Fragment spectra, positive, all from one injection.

{"SpectrumId": "S1", "PrecursorMz": 502.3236, "PrecursorCharge": "1+", "mz": [502.3237, 401.2383, 400.2080, 385.2436, 385.2202, 384.2127, 369.2490, 319.2346, 319.2057, 318.2025, 304.2428, 303.2391, 302.2076, 301.1404, 286.1480, 285.1445, 268.1382, 267.1340, 229.1543, 224.0295, 201.1235, 200.0917, 199.0785, 187.1079, 186.1124, 185.1285, 182.0810, 168.1020, 167.1180, 165.1019, 154.0861, 129.1021, 119.1180, 103.1230, 100.0757, 100.0392], "height": [100, 1, 2, 7, 1, 6, 5, 1, 2, 23, 4, 69, 1, 1, 1, 16, 1, 8, 1, 4, 9, 18, 1, 1, 1, 17, 3, 5, 2, 1, 1, 1, 1, 1, 3, 2], "annotation": ["precursor", "", "", "C18H33N4O5+", "", "C18H30N3O6+", "C18H33N4O4+", "", "", "C14H28N3O5+", "", "C14H31N4O3+", "", "", "", "C13H21N2O5+", "", "C13H19N2O4+", "", "C8H6N3O5+", "C9H17N2O3+", "C9H14NO4+", "", "", "", "C9H17N2O2+", "C9H12NO3+", "C9H14NO2+", "", "", "", "", "", "", "C5H10NO+", ""]}
Result: Ion C23H44N5O7+, likely [M+H]+ of C23H43N5O7; structure open. Eluted at 1.9 min.

{"SpectrumId": "S2", "PrecursorMz": 533.3291, "PrecursorCharge": "1+", "mz": [533.3293, 430.2380, 429.2346, 388.2274, 387.2240, 347.2290, 333.2134, 306.2219, 305.2184, 292.2064, 291.2027, 283.1288, 269.1130, 244.1372, 243.1340, 230.1220, 229.1184, 202.1269, 201.1234, 188.1112, 187.1078, 183.1128, 169.0972, 165.1022, 154.0863, 151.0866, 140.0706, 130.0863, 123.0917, 105.1023, 102.0913, 100.0394], "height": [62, 2, 15, 1, 12, 9, 1, 4, 42, 1, 14, 2, 1, 1, 26, 6, 100, 2, 36, 3, 55, 3, 6, 2, 2, 4, 2, 11, 1, 5, 1, 1], "annotation": ["precursor", "", "C19H33N4O7+", "", "C17H31N4O6+", "C15H31N4O5+", "", "", "C13H29N4O4+", "", "C12H27N4O4+", "", "", "", "C11H19N2O4+", "", "C10H17N2O4+", "", "C9H17N2O3+", "", "C8H15N2O3+", "", "C8H13N2O2+", "", "", "", "", "C6H12NO2+", "", "C4H13N2O+", "", ""]}
Result: Ion C23H45N6O8+, likely [M+H]+ of C23H44N6O8; structure open. Likely class: Fatty Acyls. Eluted at 1.9 min.

{"SpectrumId": "S3", "PrecursorMz": 322.0899, "PrecursorCharge": "1+", "mz": [322.0899, 304.0795, 286.0685, 263.1026, 203.0510, 202.0475, 184.0577, 160.0371, 144.0349, 143.0316], "height": [55, 5, 7, 2, 4, 78, 1, 3, 2, 100], "annotation": ["precursor", "C13H15NNaO6+ loss of H2O", "", "", "", "C9H9NNaO3+", "", "", "", "C4H8NaO4+"]}
Result: Ion C13H17NNaO7+, likely [M+Na]+ of C13H17NO7; structure open. Eluted at 2.0 min.
Ranked candidates for C13H17NO7 [M+Na]+: O=CC(Nc1ccc(C(=O)O)cc1)C(O)C(O)C(O)CO (in silico) 0.16; N-(4-carboxyphenyl)hexopyranosylamine, O=C(O)c1ccc(NC2OC(CO)C(O)C(O)C2O)cc1 0.06; O=C(O)c1cccc(NC2OC(CO)C(O)C(O)C2O)c1 0.05; none of these 0.73

{"SpectrumId": "S4", "PrecursorMz": 529.3707, "PrecursorCharge": "1+", "mz": [529.3709, 512.3662, 511.3603, 427.2550, 412.2632, 411.2603, 386.2466, 385.2446, 370.2538, 369.2495, 367.2347, 351.2390, 346.2523, 345.2498, 329.2546, 303.2390, 287.2441, 285.1450, 280.2498, 268.1377, 267.1339, 243.1337, 228.1423, 227.1390, 213.1597, 201.1233, 186.1122, 185.1284, 183.1125, 168.1018, 167.1180, 145.1337, 129.1022, 128.1069, 103.1227, 100.0393], "height": [100, 1, 2, 7, 3, 22, 1, 11, 1, 13, 1, 4, 2, 23, 2, 10, 10, 1, 1, 1, 10, 3, 2, 20, 1, 3, 1, 10, 1, 3, 2, 5, 1, 1, 1, 1], "annotation": ["precursor", "", "C25H47N6O5+ loss of H2O", "C20H35N4O6+", "", "C20H35N4O5+", "", "C18H33N4O5+", "", "C18H33N4O4+", "C18H31N4O4+", "C18H31N4O3+", "", "C16H33N4O4+", "C16H33N4O3+", "C14H31N4O3+", "C14H31N4O2+", "", "", "", "C13H19N2O4+", "C11H19N2O4+", "", "C11H19N2O3+", "C11H21N2O2+", "C9H17N2O3+", "", "C9H17N2O2+", "C9H15N2O2+", "C9H14NO2+", "C9H15N2O+", "C7H17N2O+", "", "C7H14NO+", "C5H15N2+", "C4H6NO2+"]}
Result: Ion C25H49N6O6+, likely [M+H]+ of C25H48N6O6; structure open. Eluted at 2.0 min.
Ranked candidates for C25H48N6O6 [M+H]+: CC(=O)NCCCCCNC(=O)CCC(=O)NCCCCCNC(=O)CCC(=O)N(O)CCCCCN (in silico) 0.05; CC(=O)NCCCCCNC(=O)CCC(=O)N(O)CCCCCNC(=O)CCC(=O)NCCCCCN (in silico) 0.04; CC(=O)NCCCCCNC(=O)CCC(=O)NCCCCCNC(=O)CCC(=O)NCCCCCNO 0.03; none of these 0.88

{"SpectrumId": "S5", "PrecursorMz": 651.2172, "PrecursorCharge": "1+", "mz": [651.2175, 634.2630, 633.2073, 617.2308, 605.2122, 591.1924, 546.3752, 537.1562, 536.1547, 535.7571, 535.2305, 462.0455, 456.4507, 448.0628, 337.0457, 321.0511, 319.0355, 306.0960, 154.9513, 114.8381], "height": [100, 1, 2, 1, 2, 1, 1, 1, 5, 1, 2, 1, 1, 1, 3, 1, 1, 1, 1, 1], "annotation": ["precursor", "", "C31H35F2N2O8S+ loss of H2O", "C31H35F2N2O9+ loss of H2S", "C30H35F2N2O7S+ loss of CH2O2", "C29H34FNO9S+•", "", "", "", "", "C29H37F2O5S+", "C21H14F2NO7S+", "", "", "", "", "", "", "", ""]}
Result: C31H37F2N2O9S+ fits the precursor and fragments; [M+H]+ of C31H36F2N2O9S. Structure not assigned. Eluted at 2.1 min.

{"SpectrumId": "S6", "PrecursorMz": 300.1075, "PrecursorCharge": "1+", "mz": [283.1081, 282.0975, 264.0868, 246.0762, 228.0656, 216.0655, 204.0656, 200.0706, 199.0585, 198.0550, 186.0549, 180.0655, 174.0548, 162.0550, 150.0550, 148.0393, 145.0496, 144.0444, 139.0583, 138.0550, 134.0600, 132.0445, 127.0390, 121.0478, 120.0445, 109.0285, 103.0390], "height": [1, 2, 21, 8, 6, 8, 2, 1, 1, 25, 1, 7, 1, 10, 2, 1, 4, 1, 3, 74, 3, 3, 12, 3, 100, 4, 1], "annotation": ["", "", "C13H14NO5+ loss of 2 H2O", "C13H12NO4+ loss of 3 H2O", "C13H10NO3+ loss of H8O4", "C12H10NO3+ loss of CH8O4", "", "", "", "C12H8NO2+", "", "C9H10NO3+", "", "C9H8NO2+", "", "", "", "", "", "C7H8NO2+", "", "", "C6H7O3+", "", "C7H6NO+", "", ""]}
Result: Ion C13H18NO7+, likely [M+H]+ of C13H17NO7; structure open. Eluted at 2.1 min.
Ranked candidates for C13H17NO7 [M+H]+: O=C(O)c1ccccc1NC1OC(CO)C(O)C(O)C1O 0.11; anthraniloyl-O-glucose, Nc1ccccc1C(=O)OC1OC(CO)C(O)C(O)C1O 0.06; none of these 0.83

{"SpectrumId": "S7", "PrecursorMz": 569.3266, "PrecursorCharge": "1+", "mz": [569.3271, 484.2460, 483.2430, 423.2217, 384.2301, 383.2269, 323.2057, 284.1298, 283.1266, 223.1056, 183.1104, 123.0891, 106.0628], "height": [100, 13, 99, 4, 3, 29, 2, 1, 20, 3, 10, 1, 2], "annotation": ["precursor", "", "C20H36N4NaO8+ loss of C4H10N2", "C18H32N4NaO6+", "", "C16H32N4NaO5+", "", "", "C11H20N2NaO5+", "", "C7H16N2NaO2+", "", ""]}
Result: The ion is C24H46N6NaO8+. Likely class: Fatty Acyls. Eluted at 2.2 min.

{"SpectrumId": "S8", "PrecursorMz": 430.2436, "PrecursorCharge": "1+", "mz": [430.2439, 298.2015, 242.1388, 217.1268, 216.1233, 176.0919, 159.0654, 133.0496, 123.1169, 115.0390, 102.0915], "height": [30, 2, 4, 6, 100, 6, 7, 1, 17, 3, 1], "annotation": ["precursor", "", "", "", "C10H18NO4+", "C7H14NO4+", "C7H11O4+", "", "C9H15+", "", ""]}
Result: The ion is C21H36NO8+. Likely class: Carboxylic acids and derivatives. Eluted at 3.0 min.

{"SpectrumId": "S9", "PrecursorMz": 334.1861, "PrecursorCharge": "1+", "mz": [334.1858, 313.8297, 313.8113, 313.7944, 313.7790, 313.7648, 293.1354, 221.1167, 179.1066, 171.1014, 169.0860, 167.0706, 165.0910, 157.0859, 155.1068, 153.0907, 149.0598, 147.0804, 141.0910, 139.0752, 137.0962, 131.0704, 127.0754, 125.0960, 125.0600, 123.0805, 121.1012, 121.0648, 115.0755, 113.0598, 111.0805, 111.0441, 109.1013, 109.0649, 107.0856, 101.0598], "height": [4, 6, 6, 6, 5, 5, 10, 4, 6, 13, 40, 6, 5, 4, 14, 6, 41, 8, 10, 7, 17, 48, 7, 4, 16, 37, 9, 15, 44, 100, 35, 20, 6, 34, 4, 81], "annotation": ["precursor", "", "", "", "", "", "", "C13H17O3+", "C11H15O2+", "C9H15O3+", "C9H13O3+", "C9H11O3+", "C10H13O2+", "C8H13O3+", "C9H15O2+", "C9H13O2+", "C9H9O2+", "C10H11O+", "C8H13O2+", "C8H11O2+", "C9H13O+", "C6H11O3+", "C7H11O2+", "", "C7H9O2+", "C8H11O+", "C9H13+", "C8H9O+", "C6H11O2+", "C6H9O2+", "C7H11O+", "C6H7O2+", "C8H13+", "C7H9O+", "C8H11+", "C5H9O2+"]}
Result: Ion C15H28NO7+, likely [M+NH4]+ of C15H24O7; structure open. Eluted at 4.5 min.

{"SpectrumId": "S10", "PrecursorMz": 442.2563, "PrecursorCharge": "1+", "mz": [424.2458, 382.2072, 381.2039, 302.2408, 301.2375, 216.0634, 198.0527, 173.0210, 156.0137, 155.0105, 142.0264, 111.1169], "height": [2, 2, 14, 11, 100, 3, 2, 3, 1, 67, 1, 2], "annotation": ["", "", "C17H34O7P+ loss of C2H7NO", "", "C17H33O4+", "", "", "", "", "C3H8O5P+", "", ""]}
Result: The ion is C19H41NO8P+. Likely class: Glycerophospholipids. Eluted at 6.0 min.

{"SpectrumId": "S11", "PrecursorMz": 315.2529, "PrecursorCharge": "1+", "mz": [315.2531, 297.2426, 281.1387, 239.1275, 223.2057, 217.1228, 213.2212, 205.1949, 193.1225, 169.0860, 167.1430, 163.1480, 153.0907, 149.1326, 139.1478, 139.1116, 135.1168, 133.0651, 129.0546, 127.0752, 125.1325, 125.0962, 125.0597, 123.1168, 123.0805, 121.1012, 119.0856, 115.0755, 113.0595, 111.1169, 111.0805, 111.0438, 109.1011, 109.0649, 107.0855, 103.0391], "height": [100, 2, 1, 1, 1, 1, 2, 1, 1, 2, 1, 2, 1, 3, 1, 1, 7, 1, 1, 1, 5, 2, 1, 3, 2, 4, 1, 1, 1, 17, 2, 1, 4, 1, 2, 5], "annotation": ["precursor", "C18H33O3+ loss of H2O", "", "", "C15H27O+ loss of C3H8O3", "", "C14H29O+", "C15H25+", "", "C9H13O3+", "C11H19O+", "C12H19+", "C9H13O2+", "C11H17+", "C10H19+", "C9H15O+", "C10H15+", "C9H9O+", "C6H9O3+", "C7H11O2+", "C9H17+", "C8H13O+", "C7H9O2+", "C9H15+", "C8H11O+", "C9H13+", "C9H11+", "C6H11O2+", "C6H9O2+", "C8H15+", "C7H11O+", "C6H7O2+", "C8H13+", "C7H9O+", "C8H11+", "C4H7O3+"]}
Result: The ion is C18H35O4+. Eluted at 6.2 min.

{"SpectrumId": "S12", "PrecursorMz": 468.2718, "PrecursorCharge": "1+", "mz": [407.2197, 389.2080, 350.9892, 348.9934, 337.1611, 328.2566, 327.2734, 327.2532, 309.2426, 237.1106, 235.2061, 225.2216, 217.1953, 216.0634, 207.2106, 198.0526, 173.0210, 169.0859, 156.0141, 155.0105, 151.1483, 142.0266, 137.1326, 137.0575, 131.0705, 125.1327, 123.1171, 123.0805, 123.0417, 121.1014, 113.0597, 111.1170, 109.1012, 109.0650, 103.0390, 101.0597], "height": [12, 2, 2, 3, 2, 9, 2, 100, 2, 2, 8, 7, 2, 3, 4, 4, 5, 3, 1, 48, 3, 2, 2, 2, 2, 2, 4, 3, 3, 2, 2, 3, 4, 3, 4, 3], "annotation": ["C19H36O7P+ loss of C2H7NO", "", "", "", "", "", "", "C19H35O4+", "", "", "C16H27O+", "C15H29O+", "", "", "", "", "C3H10O6P+", "", "", "C3H8O5P+", "", "", "", "", "", "", "", "", "", "", "", "", "", "", "C4H7O3+", ""]}
Result: The ion is C21H43NO8P+. Likely class: Glycerophospholipids. Eluted at 6.3 min.

{"SpectrumId": "S13", "PrecursorMz": 482.2882, "PrecursorCharge": "1+", "mz": [421.2350, 342.2724, 341.2898, 341.2687, 295.1512, 293.1353, 249.2206, 239.2371, 237.1095, 235.1296, 231.2103, 221.2263, 209.0780, 173.0207, 169.0857, 157.1223, 155.0104, 139.0751, 137.0962, 137.0572, 131.0704, 129.0546, 125.0597, 123.1167, 123.0804, 123.0416, 121.1012, 119.0856, 115.0755, 113.0596, 111.0803, 111.0441, 109.1012, 109.0648, 103.0389, 101.0598], "height": [12, 13, 4, 100, 5, 4, 6, 6, 7, 3, 4, 3, 4, 4, 8, 7, 54, 4, 4, 7, 12, 4, 4, 6, 14, 16, 7, 4, 13, 10, 4, 5, 11, 5, 7, 14], "annotation": ["C20H38O7P+ loss of C2H7NO", "", "", "C20H37O4+", "", "", "C17H29O+", "C16H31O+", "", "", "C17H27+", "", "", "", "C9H13O3+", "C9H17O2+", "C3H8O5P+", "", "", "", "C6H11O3+", "", "C7H9O2+", "C9H15+", "C8H11O+", "", "C9H13+", "", "C6H11O2+", "C6H9O2+", "C7H11O+", "C6H7O2+", "C8H13+", "C7H9O+", "C4H7O3+", "C5H9O2+"]}
Result: The ion is C22H45NO8P+. Likely class: Glycerophospholipids. Eluted at 6.6 min.

{"SpectrumId": "S14", "PrecursorMz": 939.5685, "PrecursorCharge": "1+", "mz": [846.6451, 471.2912, 470.2879, 453.2805, 452.2773, 410.2386, 409.2351, 409.2070, 330.2722, 329.2686, 216.0634, 198.0524, 173.0211, 155.0104, 123.0803], "height": [1, 2, 25, 3, 28, 3, 34, 1, 10, 100, 4, 2, 2, 27, 1], "annotation": ["", "", "C21H45NO8P+", "", "C21H43NO7P+", "", "C19H38O7P+", "", "", "C19H37O4+", "", "", "", "C3H8O5P+", ""]}
Result: The ion is C42H89N2O16P2+. Likely class: Glycerophospholipids. Eluted at 6.7 min.

{"SpectrumId": "S15", "PrecursorMz": 616.3460, "PrecursorCharge": "1+", "mz": [580.3235, 562.3132, 544.3038, 533.3074, 532.3034, 515.2961, 514.2929, 314.2772, 313.2738, 294.0737, 276.0633, 268.0582, 250.0475, 220.0370, 206.1024, 188.0918, 170.0811, 152.0707, 140.0706, 134.0601, 124.0755, 123.0806, 123.0416, 122.0600, 106.0652], "height": [1, 2, 3, 3, 22, 6, 35, 11, 100, 3, 2, 1, 1, 15, 5, 17, 4, 13, 9, 4, 2, 1, 1, 8, 5], "annotation": ["", "", "", "", "C26H47NO8P+ loss of CH8O4", "", "C26H45NO7P+", "", "C19H37O3+", "", "", "", "", "C7H11NO5P+", "C8H16NO5+", "C8H14NO4+", "", "C8H10NO2+", "C7H10NO2+", "", "", "", "", "C7H8NO+", "C7H8N+"]}
Result: Ion C27H55NO12P+, likely [M+H]+ of C27H54NO12P; structure open. Likely class: Glycerophospholipids. Eluted at 7.0 min.
Ranked candidates for C27H54NO12P [M+H]+: CCCCCCCCCCCCCCCC(=O)OCC(O)COP(=O)(O)OCCNCC1(O)OCC(O)C(O)C1O 0.41; CCCCCCCCCCCCCCCC(=O)OC(CO)COP(=O)(O)OCCNCC1(O)OCC(O)C(O)C1O 0.13; none of these 0.46

{"SpectrumId": "S16", "PrecursorMz": 907.5777, "PrecursorCharge": "1+", "mz": [455.2962, 454.2928, 437.2856, 436.2823, 394.2435, 393.2401, 314.2770, 313.2737, 282.2792, 216.0632, 198.0526, 155.0104], "height": [1, 14, 2, 24, 1, 12, 9, 100, 4, 3, 2, 2], "annotation": ["", "C21H45NO7P+", "", "C21H43NO6P+", "", "C19H38O6P+", "", "C19H37O3+", "C18H36NO+", "", "", ""]}
Result: The ion is C42H89N2O14P2+. Likely class: Glycerophospholipids. Eluted at 7.2 min.

{"SpectrumId": "S17", "PrecursorMz": 929.5564, "PrecursorCharge": "1+", "mz": [807.4443, 477.2785, 476.2750, 458.2636, 434.2362, 433.2327, 416.2259, 415.2220, 336.0771, 335.0737, 314.2772, 313.2737, 261.0367, 173.0211, 164.0083, 145.9977], "height": [2, 11, 92, 3, 10, 100, 3, 36, 1, 6, 1, 9, 3, 2, 2, 2], "annotation": ["", "", "C21H44NNaO7P+", "", "", "", "", "", "", "", "", "", "", "", "", ""]}
Result: The ion is C42H88N2NaO14P2+. Likely class: Glycerophospholipids. Eluted at 7.2 min.

{"SpectrumId": "S18", "PrecursorMz": 296.2581, "PrecursorCharge": "1+", "mz": [296.2587, 280.2352, 279.2319, 261.2213, 251.2371, 243.2108, 233.2265, 219.2111, 183.1381, 181.1588, 181.1223, 173.1326, 170.1174, 167.1068, 163.1483, 153.1275, 153.0912, 151.1483, 149.1325, 149.0962, 147.1170, 141.1274, 139.1118, 137.1326, 137.0961, 135.1168, 135.0806, 133.1011, 131.0856, 125.0961, 123.1169, 123.0805, 121.1012, 119.0856, 109.1012, 107.0855], "height": [12, 8, 100, 36, 12, 21, 20, 7, 13, 6, 6, 6, 8, 7, 7, 39, 7, 7, 18, 5, 6, 29, 9, 10, 6, 25, 7, 6, 6, 5, 22, 9, 26, 6, 31, 14], "annotation": ["precursor", "", "C18H31O2+ loss of NH3", "C18H29O+ loss of H2O + NH3", "C17H31O+ loss of CH3NO", "C18H27+ loss of 2 H2O + NH3", "C17H29+ loss of CH5NO2", "C16H27+ loss of C2H7NO2", "C11H19O2+", "C12H21O+", "C11H17O2+", "", "C9H16NO2+", "C10H15O2+", "C12H19+", "C10H17O+", "C9H13O2+", "C11H19+", "C11H17+", "C10H13O+", "C11H15+", "C9H17O+", "C9H15O+", "C10H17+", "C9H13O+", "C10H15+", "C9H11O+", "C10H13+", "C10H11+", "C8H13O+", "C9H15+", "C8H11O+", "C9H13+", "C9H11+", "C8H13+", "C8H11+"]}
Result: The ion is C18H34NO2+. Eluted at 7.3 min.

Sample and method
Organism: Streptomyces sp.
Acquired on: Q Exactive
Study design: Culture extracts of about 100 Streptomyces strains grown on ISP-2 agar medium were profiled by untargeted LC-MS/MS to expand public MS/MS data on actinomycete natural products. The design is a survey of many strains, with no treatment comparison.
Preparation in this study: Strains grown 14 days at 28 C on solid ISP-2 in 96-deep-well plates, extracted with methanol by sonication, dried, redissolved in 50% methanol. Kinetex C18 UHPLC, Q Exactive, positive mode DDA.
Material: culture extract
Method: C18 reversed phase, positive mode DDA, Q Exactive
Medium: ISP-2 agar
Extract: methanol
Time: 14 days
Data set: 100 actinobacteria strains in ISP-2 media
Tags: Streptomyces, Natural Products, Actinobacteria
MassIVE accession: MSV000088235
